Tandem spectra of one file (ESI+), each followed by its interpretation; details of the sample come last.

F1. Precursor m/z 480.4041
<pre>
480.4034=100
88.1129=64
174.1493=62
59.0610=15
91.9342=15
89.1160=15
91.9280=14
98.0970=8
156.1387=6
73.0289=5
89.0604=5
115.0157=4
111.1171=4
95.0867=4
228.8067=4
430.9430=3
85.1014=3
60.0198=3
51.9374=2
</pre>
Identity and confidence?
Composition C27H55NNaO4+; not identified further. Likely class: Fatty Acyls. This ion alone may not settle the call. Confidence 0.96. RT 8.1 min.
Fragment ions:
- 480.4034 C27H55NNaO4+ precursor
- 174.1493 C9H20NO2+
- 156.1387 C9H18NO+
- 111.1171 C8H15+
- 98.0970 C6H12N+
- 95.0867 C7H11+
- 88.1129 C5H14N+
- 85.1014 C6H13+
- 73.0289 C3H5O2+

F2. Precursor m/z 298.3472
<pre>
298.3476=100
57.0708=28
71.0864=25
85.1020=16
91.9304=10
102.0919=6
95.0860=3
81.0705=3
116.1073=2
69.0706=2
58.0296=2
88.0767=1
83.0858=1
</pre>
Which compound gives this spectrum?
Composition C20H44N+; not identified further. Likely class: Organonitrogen compounds. Confidence 1.00. RT 6.8 min.
Fragment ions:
- 298.3476 C20H44N+ precursor
- 85.1020 C6H13+
- 71.0864 C5H11+
- 69.0706 C5H9+
- 57.0708 C4H9+

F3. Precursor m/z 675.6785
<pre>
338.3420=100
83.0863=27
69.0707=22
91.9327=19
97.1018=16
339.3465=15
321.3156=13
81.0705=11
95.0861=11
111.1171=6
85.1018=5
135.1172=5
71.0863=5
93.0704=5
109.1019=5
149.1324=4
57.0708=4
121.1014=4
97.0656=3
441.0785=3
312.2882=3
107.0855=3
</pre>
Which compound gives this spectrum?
Composition C44H87N2O2+; not identified further. Confidence 0.96. RT 8.2 min.
Fragment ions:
- 338.3420 C22H44NO+
- 321.3156 C22H41O+
- 149.1324 C11H17+
- 135.1172 C10H15+
- 111.1171 C8H15+
- 109.1019 C8H13+
- 97.1018 C7H13+
- 95.0861 C7H11+
- 93.0704 C7H9+
- 85.1018 C6H13+
- 83.0863 C6H11+
- 81.0705 C6H9+
- 71.0863 C5H11+
- 69.0707 C5H9+

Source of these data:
Source: Homo sapiens
Instrument: Q-Exactive
Study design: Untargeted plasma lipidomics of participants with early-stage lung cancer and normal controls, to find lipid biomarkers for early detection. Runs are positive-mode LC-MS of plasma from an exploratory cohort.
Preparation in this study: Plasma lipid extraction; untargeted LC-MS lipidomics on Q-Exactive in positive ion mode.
This injection: method: positive mode LC-MS, Q-Exactive; material: plasma; clinical group: early-stage lung cancer
Study: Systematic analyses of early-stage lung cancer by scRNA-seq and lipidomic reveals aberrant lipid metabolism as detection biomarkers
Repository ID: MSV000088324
